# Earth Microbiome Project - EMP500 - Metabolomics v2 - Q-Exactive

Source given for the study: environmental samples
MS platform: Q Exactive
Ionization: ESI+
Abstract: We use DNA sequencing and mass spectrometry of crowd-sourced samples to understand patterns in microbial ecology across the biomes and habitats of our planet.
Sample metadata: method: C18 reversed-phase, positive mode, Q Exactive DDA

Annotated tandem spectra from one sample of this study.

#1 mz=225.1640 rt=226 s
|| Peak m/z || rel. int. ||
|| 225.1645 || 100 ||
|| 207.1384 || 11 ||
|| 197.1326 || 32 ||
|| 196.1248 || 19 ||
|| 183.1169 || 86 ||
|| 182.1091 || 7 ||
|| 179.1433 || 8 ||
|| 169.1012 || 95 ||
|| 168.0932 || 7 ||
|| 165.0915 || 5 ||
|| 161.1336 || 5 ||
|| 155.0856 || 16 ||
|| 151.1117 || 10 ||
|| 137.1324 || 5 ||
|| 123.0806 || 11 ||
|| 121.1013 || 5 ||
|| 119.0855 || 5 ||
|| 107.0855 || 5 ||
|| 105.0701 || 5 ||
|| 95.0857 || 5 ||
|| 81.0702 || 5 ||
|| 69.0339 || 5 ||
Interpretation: Composition C17H21+; not identified further. Confidence 0.99.
Fragment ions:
m/z 225.1645 C17H21+ (precursor)
m/z 197.1326 C15H17+
m/z 196.1248 C15H16+•
m/z 183.1169 C14H15+
m/z 169.1012 C13H13+
m/z 155.0856 C12H11+
m/z 137.1324 C10H17+
m/z 119.0855 C9H11+
m/z 107.0855 C8H11+
m/z 105.0701 C8H9+
m/z 95.0857 C7H11+
m/z 81.0702 C6H9+

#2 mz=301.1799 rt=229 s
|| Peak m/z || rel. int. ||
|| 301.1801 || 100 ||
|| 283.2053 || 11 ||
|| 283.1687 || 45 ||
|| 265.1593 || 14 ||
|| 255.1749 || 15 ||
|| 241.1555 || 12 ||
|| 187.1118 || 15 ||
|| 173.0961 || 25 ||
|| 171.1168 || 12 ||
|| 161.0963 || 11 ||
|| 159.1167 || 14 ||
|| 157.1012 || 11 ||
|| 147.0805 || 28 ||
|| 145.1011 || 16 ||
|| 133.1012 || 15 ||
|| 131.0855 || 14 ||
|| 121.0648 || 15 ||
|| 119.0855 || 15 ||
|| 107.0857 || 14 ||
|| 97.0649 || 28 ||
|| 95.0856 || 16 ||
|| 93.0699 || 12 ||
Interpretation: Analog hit: Testololactone | CC12CCC3C(CC=C4CC(=O)CCC43C)C1CCC(=O)O2 | [M+H]+ | delta -2.0157 | -H2. 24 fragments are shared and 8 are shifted. That gives C19H24O3 ([M+H]+). The formula is firmer than the structure.
Fragment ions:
m/z 301.1801 C19H25O3+ (precursor)
m/z 283.1687 C19H23O2+
m/z 265.1593 C19H21O+
m/z 187.1118 C13H15O+
m/z 173.0961 C12H13O+
m/z 161.0963 C11H13O+
m/z 147.0805 C10H11O+
m/z 121.0648 C8H9O+
m/z 119.0855 C9H11+
m/z 107.0857 C8H11+
m/z 97.0649 C6H9O+
m/z 95.0856 C7H11+
m/z 93.0699 C7H9+

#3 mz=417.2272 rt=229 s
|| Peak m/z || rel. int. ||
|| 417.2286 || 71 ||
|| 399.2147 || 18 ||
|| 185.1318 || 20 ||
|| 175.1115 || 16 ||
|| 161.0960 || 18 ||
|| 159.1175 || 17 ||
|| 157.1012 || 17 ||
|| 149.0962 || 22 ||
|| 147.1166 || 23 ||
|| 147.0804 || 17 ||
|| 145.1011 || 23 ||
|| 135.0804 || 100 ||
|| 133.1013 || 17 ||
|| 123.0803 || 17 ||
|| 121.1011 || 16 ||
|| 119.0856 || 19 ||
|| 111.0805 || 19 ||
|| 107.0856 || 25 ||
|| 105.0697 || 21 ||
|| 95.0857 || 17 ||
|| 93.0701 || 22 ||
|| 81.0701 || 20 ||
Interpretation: Composition C24H33O6+; not identified further. Confidence 1.00.
Fragment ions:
m/z 417.2286 C24H33O6+ (precursor)
m/z 185.1318 C14H17+
m/z 175.1115 C12H15O+
m/z 161.0960 C11H13O+
m/z 149.0962 C10H13O+
m/z 147.0804 C10H11O+
m/z 135.0804 C9H11O+
m/z 123.0803 C8H11O+
m/z 119.0856 C9H11+
m/z 111.0805 C7H11O+
m/z 107.0856 C8H11+
m/z 105.0697 C8H9+
m/z 95.0857 C7H11+
m/z 93.0701 C7H9+
m/z 81.0701 C6H9+
